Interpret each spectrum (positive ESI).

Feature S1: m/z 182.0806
91.054|4(C7H7+) 96.044|6 119.049|14(C8H7O+) 123.042|24 136.075|82(C8H10NO+) 138.064|4 147.044|9(C9H7O2+) 165.054|54(C9H9O3+) 166.055|6 182.081|100(precursor)
C9H11NO3, seen as [M+H]+. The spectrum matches Tyrosine, NC(Cc1ccc(O)cc1)C(=O)O (MSI level 2). Regioisomers cannot be ruled out by MS2. Class: Carboxylic acids and derivatives. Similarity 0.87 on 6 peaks. Retention 19 s.

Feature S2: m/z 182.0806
91.054|3(C7H7+) 96.044|5 119.048|8(C8H7O+) 123.043|18(C7H7O2+) 136.075|83(C8H10NO+) 137.078|8 147.042|13(C9H7O2+) 165.054|58(C9H9O3+) 166.059|7 182.081|100(precursor)
Putatively Tyrosine (C9H11NO3, [M+H]+): NC(Cc1ccc(O)cc1)C(=O)O. Class: Organic acids and derivatives / Carboxylic acids and derivatives. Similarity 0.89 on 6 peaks. Retention 20 s.

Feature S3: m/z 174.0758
84.045|7 98.060|3(C5H8NO+) 113.072|4 116.070|3(C5H10NO2+) 128.070|49(C6H10NO2+) 128.107|5 130.086|8(C6H12NO2+) 156.065|4(C7H10NO3+) 159.074|9 174.076|100(precursor)
Ion C7H12NO4+, likely [M+H]+ of C7H11NO4; structure open. Class: Carboxylic acids and derivatives. Retention 21 s.

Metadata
Species: Mus musculus
MS platform: maXis
Material: feces
Treatment: control with PIC
Project: CalTech murine model autism study
Repository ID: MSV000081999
